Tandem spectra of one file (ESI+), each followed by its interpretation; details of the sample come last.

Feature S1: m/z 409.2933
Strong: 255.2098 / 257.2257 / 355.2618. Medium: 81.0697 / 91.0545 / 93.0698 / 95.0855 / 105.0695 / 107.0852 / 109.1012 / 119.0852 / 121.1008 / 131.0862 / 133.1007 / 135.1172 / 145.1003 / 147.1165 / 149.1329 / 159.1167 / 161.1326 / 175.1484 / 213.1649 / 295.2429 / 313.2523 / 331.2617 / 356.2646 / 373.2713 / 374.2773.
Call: Ion formula C24H41O5+; adduct and structure open. Likely class: Steroids and steroid derivatives. Eluted at 6.3 min.
Peaks: 355.2618 C24H35O2+ (loss of 3 H2O); 331.2617 C22H35O2+ (loss of C2H6O3); 313.2523 C22H33O+ (loss of C2H8O4); 295.2429 C22H31+; 257.2257 C19H29+; 175.1484 C13H19+; 161.1326 C12H17+; 159.1167 C12H15+; 149.1329 C11H17+; 147.1165 C11H15+; 145.1003 C11H13+; 135.1172 C10H15+; 133.1007 C10H13+; 131.0862 C10H11+; 121.1008 C9H13+; 119.0852 C9H11+; 109.1012 C8H13+; 107.0852 C8H11+; 105.0695 C8H9+; 95.0855 C7H11+; 93.0698 C7H9+; 91.0545 C7H7+; 81.0697 C6H9+

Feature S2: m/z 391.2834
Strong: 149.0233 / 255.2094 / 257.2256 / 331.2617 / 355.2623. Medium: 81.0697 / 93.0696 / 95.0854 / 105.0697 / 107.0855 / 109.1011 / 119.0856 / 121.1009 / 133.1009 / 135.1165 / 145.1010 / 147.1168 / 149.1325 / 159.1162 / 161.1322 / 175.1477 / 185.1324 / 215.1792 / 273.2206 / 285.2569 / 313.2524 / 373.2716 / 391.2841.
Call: Ion formula C24H39O4+; adduct and structure open. Likely class: Steroids and steroid derivatives. Eluted at 6.3 min.
Peaks: 391.2841 precursor; 373.2716 C24H37O3+ (loss of H2O); 355.2623 C24H35O2+ (loss of 2 H2O); 331.2617 C22H35O2+ (loss of C2H4O2); 313.2524 C22H33O+ (loss of C2H6O3); 285.2569 C21H33+; 273.2206 C19H29O+; 257.2256 C19H29+; 255.2094 C19H27+; 215.1792 C16H23+; 185.1324 C14H17+; 175.1477 C13H19+; 161.1322 C12H17+; 159.1162 C12H15+; 149.1325 C11H17+; 149.0233 C8H5O3+; 147.1168 C11H15+; 145.1010 C11H13+; 135.1165 C10H15+; 133.1009 C10H13+; 121.1009 C9H13+; 119.0856 C9H11+; 109.1011 C8H13+; 107.0855 C8H11+; 105.0697 C8H9+; 95.0854 C7H11+; 93.0696 C7H9+; 81.0697 C6H9+

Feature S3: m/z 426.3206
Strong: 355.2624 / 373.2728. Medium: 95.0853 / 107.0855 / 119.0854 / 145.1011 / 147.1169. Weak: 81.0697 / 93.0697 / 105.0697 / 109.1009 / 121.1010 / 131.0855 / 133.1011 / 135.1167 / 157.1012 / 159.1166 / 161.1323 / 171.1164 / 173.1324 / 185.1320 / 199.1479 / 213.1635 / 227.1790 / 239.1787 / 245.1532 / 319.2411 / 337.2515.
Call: cholic acid, C24H40O5, [M+NH4]+, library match (level 2). SMILES CC(CCC(=O)O)C1CCC2C3C(O)CC4CC(O)CCC4(C)C3CC(O)C12C. Eluted at 6.4 min.
Peaks: 373.2728 C24H37O3+ (loss of 2 H2O + NH3); 355.2624 C24H35O2+ (loss of H9NO3); 337.2515 C24H33O+ (loss of H11NO4); 227.1790 C17H23+; 213.1635 C16H21+; 199.1479 C15H19+; 185.1320 C14H17+; 173.1324 C13H17+; 171.1164 C13H15+; 161.1323 C12H17+; 159.1166 C12H15+; 157.1012 C12H13+; 147.1169 C11H15+; 145.1011 C11H13+; 135.1167 C10H15+; 133.1011 C10H13+; 131.0855 C10H11+; 121.1010 C9H13+; 119.0854 C9H11+; 109.1009 C8H13+; 107.0855 C8H11+; 105.0697 C8H9+; 95.0853 C7H11+; 93.0697 C7H9+; 81.0697 C6H9+

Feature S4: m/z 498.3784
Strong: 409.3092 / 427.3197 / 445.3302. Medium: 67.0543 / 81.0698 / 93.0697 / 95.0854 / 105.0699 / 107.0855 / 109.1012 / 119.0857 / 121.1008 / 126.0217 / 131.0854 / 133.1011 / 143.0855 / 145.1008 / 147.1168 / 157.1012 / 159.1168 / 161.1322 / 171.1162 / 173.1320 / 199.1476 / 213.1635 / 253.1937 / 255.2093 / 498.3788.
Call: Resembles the [M+NH4]+ spectrum of a known compound (CCC1C(O)C2C(CC(O)C3(C)C(C(C)CC(C)C(=O)O)CCC23)C2(C)CCC(O)CC12, m/z 468.3684); the precursor differs by +CH2O. Likely C28H48O6, observed as [M+NH4]+. The link is tentative. Eluted at 6.4 min.
Peaks: 498.3788 precursor; 445.3302 C28H45O4+ (loss of 2 H2O + NH3); 427.3197 C28H43O3+ (loss of H9NO3); 253.1937 C19H25+; 213.1635 C16H21+; 199.1476 C15H19+; 173.1320 C13H17+; 171.1162 C13H15+; 161.1322 C12H17+; 159.1168 C12H15+; 157.1012 C12H13+; 147.1168 C11H15+; 145.1008 C11H13+; 143.0855 C11H11+; 133.1011 C10H13+; 131.0854 C10H11+; 121.1008 C9H13+; 119.0857 C9H11+; 109.1012 C8H13+; 107.0855 C8H11+; 105.0699 C8H9+; 95.0854 C7H11+; 93.0697 C7H9+; 81.0698 C6H9+; 67.0543 C5H7+

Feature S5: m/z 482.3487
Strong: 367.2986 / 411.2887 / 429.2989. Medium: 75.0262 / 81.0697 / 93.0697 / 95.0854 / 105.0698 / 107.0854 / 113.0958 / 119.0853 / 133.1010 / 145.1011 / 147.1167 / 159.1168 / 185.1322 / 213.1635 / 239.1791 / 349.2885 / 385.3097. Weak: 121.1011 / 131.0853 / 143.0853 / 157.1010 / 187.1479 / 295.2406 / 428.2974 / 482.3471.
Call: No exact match. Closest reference: 3-Dehydrocholic acid, CC(CCC(=O)O)C1CCC2C3C(O)CC4CC(=O)CCC4(C)C3CC(O)C12C ([M+NH4]+ 424.3057), shifted by +58.0419 (+C3H6O). That gives C27H44O6 ([M+NH4]+). The formula is firmer than the structure. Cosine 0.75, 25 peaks. Eluted at 6.4 min.
Peaks: 482.3471 precursor; 429.2989 C27H41O4+ (loss of 2 H2O + NH3); 411.2887 C27H39O3+ (loss of H9NO3); 185.1322 C14H17+; 159.1168 C12H15+; 157.1010 C12H13+; 147.1167 C11H15+; 145.1011 C11H13+; 143.0853 C11H11+; 133.1010 C10H13+; 131.0853 C10H11+; 121.1011 C9H13+; 119.0853 C9H11+; 113.0958 C7H13O+; 107.0854 C8H11+; 105.0698 C8H9+; 95.0854 C7H11+; 93.0697 C7H9+; 81.0697 C6H9+

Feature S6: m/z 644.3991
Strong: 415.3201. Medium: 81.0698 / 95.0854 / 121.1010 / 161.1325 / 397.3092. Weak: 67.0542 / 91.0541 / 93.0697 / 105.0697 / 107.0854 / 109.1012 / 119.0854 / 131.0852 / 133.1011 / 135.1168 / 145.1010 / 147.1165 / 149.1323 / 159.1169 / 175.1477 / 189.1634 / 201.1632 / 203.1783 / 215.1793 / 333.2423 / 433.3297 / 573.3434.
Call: Ion C33H58NO11+, likely [M+NH4]+ of C33H54O11; structure open. Likely class: Steroids and steroid derivatives. Eluted at 6.4 min.
Peaks: 433.3297 C27H45O4+; 415.3201 C27H43O3+; 201.1632 C15H21+; 175.1477 C13H19+; 161.1325 C12H17+; 159.1169 C12H15+; 149.1323 C11H17+; 147.1165 C11H15+; 145.1010 C11H13+; 135.1168 C10H15+; 133.1011 C10H13+; 121.1010 C9H13+; 119.0854 C9H11+; 109.1012 C8H13+; 107.0854 C8H11+; 105.0697 C8H9+; 95.0854 C7H11+; 93.0697 C7H9+; 81.0698 C6H9+; 67.0542 C5H7+

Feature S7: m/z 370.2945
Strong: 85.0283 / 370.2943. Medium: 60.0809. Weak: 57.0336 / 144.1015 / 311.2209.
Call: Level 3: CAR 14:1 | C21H39NO4 | [M+H]+. Double-bond position and branching are not determined. Eluted at 6.4 min.
Peaks: 370.2943 precursor; 85.0283 C4H5O2+; 60.0809 C3H10N+

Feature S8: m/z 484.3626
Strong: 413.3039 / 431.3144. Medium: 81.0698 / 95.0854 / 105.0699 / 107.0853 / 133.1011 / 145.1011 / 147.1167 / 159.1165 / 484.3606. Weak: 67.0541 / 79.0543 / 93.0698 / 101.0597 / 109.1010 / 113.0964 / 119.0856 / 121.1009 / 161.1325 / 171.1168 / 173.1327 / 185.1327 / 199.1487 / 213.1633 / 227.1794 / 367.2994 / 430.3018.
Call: Ion formula C27H50NO6+; adduct and structure open. Eluted at 6.4 min.
Peaks: 484.3606 precursor; 431.3144 C27H43O4+ (loss of 2 H2O + NH3); 413.3039 C27H41O3+ (loss of H9NO3); 367.2994 C26H39O+; 227.1794 C17H23+; 213.1633 C16H21+; 199.1487 C15H19+; 185.1327 C14H17+; 173.1327 C13H17+; 171.1168 C13H15+; 161.1325 C12H17+; 159.1165 C12H15+; 147.1167 C11H15+; 145.1011 C11H13+; 133.1011 C10H13+; 121.1009 C9H13+; 119.0856 C9H11+; 113.0964 C7H13O+; 109.1010 C8H13+; 107.0853 C8H11+; 105.0699 C8H9+; 101.0597 C5H9O2+; 95.0854 C7H11+; 93.0698 C7H9+; 81.0698 C6H9+; 79.0543 C6H7+; 67.0541 C5H7+

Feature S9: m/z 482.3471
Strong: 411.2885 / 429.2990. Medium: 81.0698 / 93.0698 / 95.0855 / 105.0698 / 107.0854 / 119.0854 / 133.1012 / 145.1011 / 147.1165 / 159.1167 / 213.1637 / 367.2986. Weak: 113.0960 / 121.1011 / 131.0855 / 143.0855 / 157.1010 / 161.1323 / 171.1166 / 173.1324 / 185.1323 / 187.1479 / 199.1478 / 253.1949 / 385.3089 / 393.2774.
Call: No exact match. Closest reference: 3-Dehydrocholic acid, CC(CCC(=O)O)C1CCC2C3C(O)CC4CC(=O)CCC4(C)C3CC(O)C12C ([M+NH4]+ 424.3057), shifted by +58.0419 (+C3H6O). Likely C27H44O6, observed as [M+NH4]+. Treat the relationship as a lead only. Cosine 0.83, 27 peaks. Eluted at 6.5 min.
Peaks: 429.2990 C27H41O4+ (loss of 2 H2O + NH3); 411.2885 C27H39O3+ (loss of H9NO3); 393.2774 C27H37O2+ (loss of H11NO4); 199.1478 C15H19+; 185.1323 C14H17+; 173.1324 C13H17+; 171.1166 C13H15+; 159.1167 C12H15+; 157.1010 C12H13+; 147.1165 C11H15+; 145.1011 C11H13+; 143.0855 C11H11+; 133.1012 C10H13+; 131.0855 C10H11+; 121.1011 C9H13+; 119.0854 C9H11+; 113.0960 C7H13O+; 107.0854 C8H11+; 105.0698 C8H9+; 95.0855 C7H11+; 93.0698 C7H9+; 81.0698 C6H9+

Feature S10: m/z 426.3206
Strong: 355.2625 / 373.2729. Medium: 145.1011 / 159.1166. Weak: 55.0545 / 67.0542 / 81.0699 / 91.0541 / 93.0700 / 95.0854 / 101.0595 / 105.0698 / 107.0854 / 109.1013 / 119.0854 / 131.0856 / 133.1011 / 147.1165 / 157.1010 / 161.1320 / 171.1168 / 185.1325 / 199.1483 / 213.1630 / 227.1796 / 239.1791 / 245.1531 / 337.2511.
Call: Putatively cholic acid (C24H40O5, [M+NH4]+): CC(CCC(=O)O)C1CCC2C3C(O)CC4CC(O)CCC4(C)C3CC(O)C12C. Eluted at 6.5 min.
Peaks: 373.2729 C24H37O3+ (loss of 2 H2O + NH3); 355.2625 C24H35O2+ (loss of H9NO3); 337.2511 C24H33O+ (loss of H11NO4); 227.1796 C17H23+; 213.1630 C16H21+; 199.1483 C15H19+; 185.1325 C14H17+; 171.1168 C13H15+; 161.1320 C12H17+; 159.1166 C12H15+; 157.1010 C12H13+; 147.1165 C11H15+; 145.1011 C11H13+; 133.1011 C10H13+; 131.0856 C10H11+; 119.0854 C9H11+; 109.1013 C8H13+; 107.0854 C8H11+; 105.0698 C8H9+; 101.0595 C5H9O2+ (piece *C(C)CCC(=O)O); 95.0854 C7H11+; 93.0700 C7H9+; 91.0541 C7H7+; 81.0699 C6H9+; 67.0542 C5H7+; 55.0545 C4H7+

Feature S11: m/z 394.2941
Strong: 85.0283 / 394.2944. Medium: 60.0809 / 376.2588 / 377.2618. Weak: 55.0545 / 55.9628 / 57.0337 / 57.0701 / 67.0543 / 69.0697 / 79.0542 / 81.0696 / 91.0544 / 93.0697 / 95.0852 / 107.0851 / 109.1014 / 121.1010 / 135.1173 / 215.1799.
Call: Ion formula C23H40NO4+; adduct and structure open. Eluted at 6.5 min.
Peaks: 394.2944 precursor; 376.2588 C23H36O4+•; 121.1010 C9H13+; 107.0851 C8H11+; 95.0852 C7H11+; 93.0697 C7H9+; 85.0283 C4H5O2+; 81.0696 C6H9+; 79.0542 C6H7+; 69.0697 C5H9+; 67.0543 C5H7+; 60.0809 C3H10N+; 57.0701 C4H9+; 57.0337 C3H5O+; 55.0545 C4H7+

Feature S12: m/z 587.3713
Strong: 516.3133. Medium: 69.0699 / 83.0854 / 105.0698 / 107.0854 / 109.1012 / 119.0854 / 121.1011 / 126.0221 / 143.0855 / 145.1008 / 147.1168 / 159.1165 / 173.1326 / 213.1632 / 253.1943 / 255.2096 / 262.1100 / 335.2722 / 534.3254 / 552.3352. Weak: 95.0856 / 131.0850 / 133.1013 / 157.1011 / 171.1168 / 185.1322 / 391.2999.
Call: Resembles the [M+NH4]+ spectrum of Taurocholic acid (CC(CCC(=O)NCCS(=O)(=O)O)C1CCC2C3C(O)CC4CC(O)CCC4(C)C3CC(O)C12C, m/z 533.3255); the precursor differs by +C4H6. Formula C30H51NO7S, [M+NH4]+. The formula is firmer than the structure. Eluted at 6.5 min.
Peaks: 552.3352 C30H50NO6S+ (loss of H2O + NH3); 534.3254 C30H48NO5S+ (loss of 2 H2O + NH3); 516.3133 C30H46NO4S+ (loss of H9NO3); 262.1100 C11H20NO4S+; 253.1943 C19H25+; 213.1632 C16H21+; 185.1322 C14H17+; 173.1326 C13H17+; 171.1168 C13H15+; 159.1165 C12H15+; 157.1011 C12H13+; 147.1168 C11H15+; 145.1008 C11H13+; 143.0855 C11H11+; 133.1013 C10H13+; 131.0850 C10H11+; 126.0221 C2H8NO3S+; 121.1011 C9H13+; 119.0854 C9H11+; 109.1012 C8H13+; 107.0854 C8H11+; 105.0698 C8H9+; 95.0856 C7H11+

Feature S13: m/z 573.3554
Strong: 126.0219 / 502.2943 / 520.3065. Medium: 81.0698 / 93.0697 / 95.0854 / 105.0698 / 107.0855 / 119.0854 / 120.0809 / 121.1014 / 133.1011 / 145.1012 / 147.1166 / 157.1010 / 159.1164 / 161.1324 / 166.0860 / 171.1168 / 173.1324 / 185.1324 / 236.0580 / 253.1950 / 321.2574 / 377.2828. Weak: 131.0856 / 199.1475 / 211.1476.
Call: Ion C29H53N2O7S+, likely [M+NH4]+ of C29H49NO7S; structure open. Eluted at 6.5 min.
Peaks: 520.3065 C29H46NO5S+ (loss of 2 H2O + NH3); 502.2943 C26H46O7S+•; 321.2574 C16H37N2O2S+; 253.1950 C19H25+; 236.0580 C8H14NO5S+; 211.1476 C16H19+; 199.1475 C15H19+; 185.1324 C14H17+; 173.1324 C13H17+; 171.1168 C13H15+; 166.0860 C9H12NO2+; 161.1324 C12H17+; 159.1164 C12H15+; 157.1010 C12H13+; 147.1166 C11H15+; 145.1012 C11H13+; 133.1011 C10H13+; 131.0856 C10H11+; 126.0219 C2H8NO3S+; 121.1014 C9H13+; 120.0809 C8H10N+; 119.0854 C9H11+; 107.0855 C8H11+; 105.0698 C8H9+; 95.0854 C7H11+; 93.0697 C7H9+; 81.0698 C6H9+

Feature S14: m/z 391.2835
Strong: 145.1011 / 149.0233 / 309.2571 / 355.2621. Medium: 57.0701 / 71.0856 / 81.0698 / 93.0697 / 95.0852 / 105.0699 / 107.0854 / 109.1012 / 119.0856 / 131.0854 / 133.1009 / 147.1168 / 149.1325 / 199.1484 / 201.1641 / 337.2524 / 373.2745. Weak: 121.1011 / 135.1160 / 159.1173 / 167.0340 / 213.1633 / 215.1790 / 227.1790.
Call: Ion formula C24H39O4+; adduct and structure open. Likely class: Steroids and steroid derivatives. Eluted at 6.5 min.
Peaks: 373.2745 C24H37O3+ (loss of H2O); 355.2621 C24H35O2+ (loss of 2 H2O); 337.2524 C24H33O+ (loss of 3 H2O); 309.2571 C23H33+ (loss of CH6O4); 227.1790 C17H23+; 215.1790 C16H23+; 213.1633 C16H21+; 201.1641 C15H21+; 199.1484 C15H19+; 167.0340 C8H7O4+; 159.1173 C12H15+; 149.1325 C11H17+; 149.0233 C8H5O3+; 147.1168 C11H15+; 145.1011 C11H13+; 135.1160 C10H15+; 133.1009 C10H13+; 131.0854 C10H11+; 121.1011 C9H13+; 119.0856 C9H11+; 109.1012 C8H13+; 107.0854 C8H11+; 105.0699 C8H9+; 95.0852 C7H11+; 93.0697 C7H9+; 81.0698 C6H9+; 71.0856 C5H11+; 57.0701 C4H9+

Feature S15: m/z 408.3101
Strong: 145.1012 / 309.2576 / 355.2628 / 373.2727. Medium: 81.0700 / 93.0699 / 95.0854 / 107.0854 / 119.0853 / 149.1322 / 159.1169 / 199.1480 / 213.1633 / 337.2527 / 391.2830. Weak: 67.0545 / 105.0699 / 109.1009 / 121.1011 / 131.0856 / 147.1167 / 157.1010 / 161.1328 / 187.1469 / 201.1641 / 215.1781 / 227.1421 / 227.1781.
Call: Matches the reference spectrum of 12-Ketolithocholic acid. Formula C24H38O4, ion [M+NH4]+, structure CC(CCC(=O)O)C1CCC2C3CCC4CC(O)CCC4(C)C3CC(=O)C12C. Eluted at 6.6 min.
Peaks: 391.2830 C24H39O4+ (loss of NH3); 373.2727 C24H37O3+ (loss of H2O + NH3); 355.2628 C24H35O2+ (loss of 2 H2O + NH3); 337.2527 C24H33O+ (loss of H9NO3); 309.2576 C23H33+ (loss of CH9NO4); 213.1633 C16H21+; 201.1641 C15H21+; 199.1480 C15H19+; 161.1328 C12H17+; 159.1169 C12H15+; 157.1010 C12H13+; 149.1322 C11H17+; 147.1167 C11H15+; 145.1012 C11H13+; 131.0856 C10H11+; 121.1011 C9H13+; 119.0853 C9H11+; 109.1009 C8H13+; 107.0854 C8H11+; 105.0699 C8H9+; 95.0854 C7H11+; 93.0699 C7H9+; 81.0700 C6H9+; 67.0545 C5H7+

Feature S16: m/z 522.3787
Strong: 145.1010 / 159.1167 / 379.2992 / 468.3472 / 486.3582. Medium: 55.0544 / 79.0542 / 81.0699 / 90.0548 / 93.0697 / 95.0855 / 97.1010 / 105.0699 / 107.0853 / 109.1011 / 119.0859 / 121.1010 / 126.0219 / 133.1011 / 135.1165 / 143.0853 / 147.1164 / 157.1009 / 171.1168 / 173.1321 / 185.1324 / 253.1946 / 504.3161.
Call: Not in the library, but it fragments like a known compound (CC(NCCCC(C)C1CCC2C3C(O)CC4CC(O)CCC4(C)C3CC(O)C12C)C(=O)O) offset by +56.0262 = +C3H4O. Formula C30H51NO6, [M+H]+. The scaffold is a hypothesis. Eluted at 6.6 min.
Peaks: 486.3582 C30H48NO4+ (loss of 2 H2O); 468.3472 C30H46NO3+ (loss of 3 H2O); 379.2992 C27H39O+; 253.1946 C19H25+; 185.1324 C14H17+; 173.1321 C13H17+; 171.1168 C13H15+; 159.1167 C12H15+; 157.1009 C12H13+; 147.1164 C11H15+; 145.1010 C11H13+; 143.0853 C11H11+; 135.1165 C10H15+; 133.1011 C10H13+; 121.1010 C9H13+; 119.0859 C9H11+; 109.1011 C8H13+; 107.0853 C8H11+; 105.0699 C8H9+; 95.0855 C7H11+; 93.0697 C7H9+; 81.0699 C6H9+

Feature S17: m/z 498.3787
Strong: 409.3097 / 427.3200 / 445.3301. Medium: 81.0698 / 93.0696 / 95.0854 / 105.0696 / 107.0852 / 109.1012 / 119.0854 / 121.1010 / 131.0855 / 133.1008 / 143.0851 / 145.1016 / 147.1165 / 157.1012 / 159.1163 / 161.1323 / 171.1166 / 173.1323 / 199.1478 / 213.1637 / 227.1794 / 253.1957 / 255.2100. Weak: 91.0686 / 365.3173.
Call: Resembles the [M+NH4]+ spectrum of trihydroxycholestanoic acid (CC(CCCC(C)C1CCC2C3C(O)CC4CC(O)CCC4(C)C3CC(O)C12C)C(=O)O, m/z 468.3684); the precursor differs by +CH2O. That gives C28H48O6 ([M+NH4]+). The link is tentative. Eluted at 6.6 min.
Peaks: 445.3301 C28H45O4+ (loss of 2 H2O + NH3); 427.3200 C28H43O3+ (loss of H9NO3); 409.3097 C28H41O2+ (loss of H11NO4); 255.2100 C19H27+; 253.1957 C19H25+; 227.1794 C17H23+; 213.1637 C16H21+; 199.1478 C15H19+; 173.1323 C13H17+; 171.1166 C13H15+; 161.1323 C12H17+; 159.1163 C12H15+; 157.1012 C12H13+; 147.1165 C11H15+; 145.1016 C11H13+; 133.1008 C10H13+; 131.0855 C10H11+; 121.1010 C9H13+; 119.0854 C9H11+; 109.1012 C8H13+; 107.0852 C8H11+; 105.0696 C8H9+; 95.0854 C7H11+; 93.0696 C7H9+; 81.0698 C6H9+

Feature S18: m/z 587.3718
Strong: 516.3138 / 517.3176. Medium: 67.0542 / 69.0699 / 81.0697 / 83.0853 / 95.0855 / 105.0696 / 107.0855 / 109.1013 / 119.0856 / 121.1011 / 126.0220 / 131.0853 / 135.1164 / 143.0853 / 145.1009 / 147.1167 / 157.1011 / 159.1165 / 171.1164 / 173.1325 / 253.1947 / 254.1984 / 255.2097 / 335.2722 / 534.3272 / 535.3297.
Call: Ion C30H55N2O7S+, likely [M+NH4]+ of C30H51NO7S; structure open. Likely class: Steroids and steroid derivatives. Eluted at 6.6 min.
Peaks: 535.3297 C30H49NO5S+•; 517.3176 C27H49O7S+ (loss of C3H6N2); 516.3138 C30H46NO4S+ (loss of H9NO3); 335.2722 C17H39N2O2S+; 255.2097 C19H27+; 253.1947 C19H25+; 173.1325 C13H17+; 171.1164 C13H15+; 159.1165 C12H15+; 157.1011 C12H13+; 147.1167 C11H15+; 145.1009 C11H13+; 143.0853 C11H11+; 135.1164 C10H15+; 131.0853 C10H11+; 126.0220 C2H8NO3S+; 121.1011 C9H13+; 119.0856 C9H11+; 109.1013 C8H13+; 107.0855 C8H11+; 105.0696 C8H9+; 95.0855 C7H11+; 83.0853 C6H11+; 81.0697 C6H9+; 69.0699 C5H9+; 67.0542 C5H7+

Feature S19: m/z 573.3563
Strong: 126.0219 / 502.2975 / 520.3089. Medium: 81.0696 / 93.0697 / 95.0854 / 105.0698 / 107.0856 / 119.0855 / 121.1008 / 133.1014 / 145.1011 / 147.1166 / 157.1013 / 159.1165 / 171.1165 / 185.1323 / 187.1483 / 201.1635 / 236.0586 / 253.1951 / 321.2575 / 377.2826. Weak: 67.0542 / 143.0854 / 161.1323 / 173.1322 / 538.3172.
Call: Ion C29H53N2O7S+, likely [M+NH4]+ of C29H49NO7S; structure open. Likely class: Steroids and steroid derivatives. Eluted at 6.6 min.
Peaks: 538.3172 C29H48NO6S+ (loss of H2O + NH3); 520.3089 C29H46NO5S+ (loss of 2 H2O + NH3); 502.2975 C29H44NO4S+ (loss of H9NO3); 321.2575 C16H37N2O2S+; 253.1951 C19H25+; 236.0586 C8H14NO5S+; 201.1635 C15H21+; 187.1483 C14H19+; 185.1323 C14H17+; 173.1322 C13H17+; 171.1165 C13H15+; 161.1323 C12H17+; 159.1165 C12H15+; 157.1013 C12H13+; 147.1166 C11H15+; 145.1011 C11H13+; 143.0854 C11H11+; 133.1014 C10H13+; 126.0219 C2H8NO3S+; 121.1008 C9H13+; 119.0855 C9H11+; 107.0856 C8H11+; 105.0698 C8H9+; 95.0854 C7H11+; 93.0697 C7H9+; 81.0696 C6H9+; 67.0542 C5H7+

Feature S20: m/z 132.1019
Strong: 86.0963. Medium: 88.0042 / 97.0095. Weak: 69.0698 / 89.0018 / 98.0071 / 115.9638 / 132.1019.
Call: Ion C6H14NO2+, likely [M+H]+ of C6H13NO2; structure open. Eluted at 6.6 min.
Peaks: 132.1019 precursor; 86.0963 C5H12N+ (loss of CH2O2)
Chance of each structure for C6H13NO2 [M+H]+: Leucine, CC(C)CC(N)C(=O)O, p=13%; Isoleucine, CCC(C)C(N)C(=O)O, p=6%; Norleucine, CCCCC(N)C(=O)O, p=4%; other, p=77%

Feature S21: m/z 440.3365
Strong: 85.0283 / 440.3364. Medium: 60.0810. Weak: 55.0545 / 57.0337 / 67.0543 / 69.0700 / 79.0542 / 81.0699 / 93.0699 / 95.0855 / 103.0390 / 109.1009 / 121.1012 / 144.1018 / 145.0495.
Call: acylcarnitine; CAR 18:2;O; C25H45NO5; [M+H]+. Eluted at 6.6 min.
Peaks: 440.3364 precursor; 144.1018 C7H14NO2+; 95.0855 C7H11+; 85.0283 C4H5O2+; 81.0699 C6H9+; 69.0700 C5H9+; 67.0543 C5H7+; 60.0810 C3H10N+

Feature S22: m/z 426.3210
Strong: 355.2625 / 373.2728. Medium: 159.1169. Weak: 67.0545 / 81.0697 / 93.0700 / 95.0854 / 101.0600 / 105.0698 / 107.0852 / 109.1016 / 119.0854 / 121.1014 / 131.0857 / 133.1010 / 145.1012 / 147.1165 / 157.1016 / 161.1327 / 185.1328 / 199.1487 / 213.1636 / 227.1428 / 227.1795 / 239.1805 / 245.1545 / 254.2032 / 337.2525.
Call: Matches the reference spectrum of cholic acid. Formula C24H40O5, ion [M+NH4]+, structure CC(CCC(=O)O)C1CCC2C3C(O)CC4CC(O)CCC4(C)C3CC(O)C12C. Eluted at 6.6 min.
Peaks: 373.2728 C24H37O3+ (loss of 2 H2O + NH3); 355.2625 C24H35O2+ (loss of H9NO3); 337.2525 C24H33O+ (loss of H11NO4); 227.1795 C17H23+; 227.1428 C16H19O+; 213.1636 C16H21+; 199.1487 C15H19+; 185.1328 C14H17+; 161.1327 C12H17+; 159.1169 C12H15+; 157.1016 C12H13+; 147.1165 C11H15+; 145.1012 C11H13+; 133.1010 C10H13+; 131.0857 C10H11+; 121.1014 C9H13+; 119.0854 C9H11+; 109.1016 C8H13+; 107.0852 C8H11+; 105.0698 C8H9+; 101.0600 C5H9O2+ (piece *C(C)CCC(=O)O); 95.0854 C7H11+; 93.0700 C7H9+; 81.0697 C6H9+; 67.0545 C5H7+

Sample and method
Species: Mus musculus
Instrument: Q Exactive
Preparation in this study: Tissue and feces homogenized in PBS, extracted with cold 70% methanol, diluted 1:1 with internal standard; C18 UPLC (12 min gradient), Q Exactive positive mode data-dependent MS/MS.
This injection: extract: 70% methanol; genotype: Baat knockout; material: gallbladder
Data set: BAAT knockout mouse metabolome
Keywords: Mouse, bile acid, BAAT
